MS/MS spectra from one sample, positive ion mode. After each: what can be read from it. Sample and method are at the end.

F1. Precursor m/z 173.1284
- Top [above 70% of base peak]: 114.0914 [C6H12NO+ (C2H5NO lost)]
- High [30-70%]: 131.1179 [C6H15N2O+ (C2H2O lost)]
- Mid [10-30%]: 173.1286 [precursor], 146.9614, 146.0601, 128.9507, 123.9454, 105.9348, 86.0965 [C5H12N+ (C3H5NO2 lost)], 72.0810 [C4H10N+]
Annotation: [M+H]+ of C8H16N2O2. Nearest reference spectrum N-(4-acetamidobutyl)acetamide, CC(=O)NCCCCNC(C)=O; the fit is partial, so an isomer is as likely. Elutes at 0.4 min.

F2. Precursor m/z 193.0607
- Top [above 70% of base peak]: 131.0604 [C8H7N2+ (CH2O3 lost)]
- High [30-70%]: 175.0503 [C9H7N2O2+ (H2O lost)]
- Mid [10-30%]: 146.0601
- Low [below 10%]: 193.0603 [precursor], 175.0858, 148.0758
Annotation: Likely formula C9H8N2O3 ([M+H]+, ion C9H9N2O3+). Elutes at 0.5 min.
Ranked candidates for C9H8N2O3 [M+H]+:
2-(hydroxymethyl)-3H-benzimidazole-5-carboxylic acid, O=C(O)c1ccc2nc(CO)[nH]c2c1 7%
3-(hydroxymethyl)-4-oxido-1H-quinoxalin-4-ium-2-one, O=c1[nH]c2ccccc2[n+]([O-])c1CO 4%
other 89%

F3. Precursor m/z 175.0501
- Top [above 70% of base peak]: 129.0448 [C8H5N2+ (CH2O2 lost)]
- High [30-70%]: 175.0501 [precursor]
- Mid [10-30%]: 157.0497, 131.0604 [C8H7N2+ (CO2 lost)], 97.0284 [C5H5O2+ (C4H2N2 lost)]
- Low [below 10%]: 83.0493, 81.0448, 74.0239, 70.0655, 69.0338
Annotation: Composition C9H7N2O2+; not identified further. Elutes at 0.6 min.

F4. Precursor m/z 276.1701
- Top [above 70% of base peak]: 259.1439 [C15H19N2O2+ (NH3 lost)]
- High [30-70%]: 276.1703 [precursor]
- Mid [10-30%]: 231.1493 [C14H19N2O+ (CH3NO lost)], 175.0868 [C10H11N2O+], 132.1019 [C6H14NO2+], 129.1022 [C6H13N2O+], 120.0808 [C8H10N+], 91.0543 [C7H7+], 86.0965 [C5H12N+], 84.0809 [C5H10N+]
Annotation: Composition C15H22N3O2+; not identified further. Class: Carboxylic acids and derivatives. Elutes at 0.6 min.
Ranked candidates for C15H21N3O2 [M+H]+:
3-(4-aminobutyl)-6-benzylpiperazine-2,5-dione, NCCCCC1NC(=O)C(Cc2ccccc2)NC1=O 41%
other 59%

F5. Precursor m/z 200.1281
- Top [above 70% of base peak]: 132.1019 [C6H14NO2+ (C4H4O lost)], 86.0965 [C5H12N+]
- High [30-70%]: 130.0863 [C6H12NO2+ (C4H6O lost)]
- Mid [10-30%]: 158.1177 [C8H16NO2+ (C2H2O lost)], 157.1337
- Low [below 10%]: 156.1383 [C9H18NO+ (CO2 lost)], 142.0865 [C7H12NO2+ (C3H6O lost)], 88.0394 [C3H6NO2+], 84.0809 [C5H10N+], 72.0811 [C4H10N+]
Annotation: Likely formula C10H17NO3 ([M+H]+, ion C10H18NO3+). Elutes at 0.7 min.

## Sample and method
Source given for the study: environmental samples
Acquired on: Q Exactive
Preparation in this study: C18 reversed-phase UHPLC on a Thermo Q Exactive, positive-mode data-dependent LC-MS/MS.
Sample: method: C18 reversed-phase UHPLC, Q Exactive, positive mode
Dataset: EMP 500 Metabolomics
Accession: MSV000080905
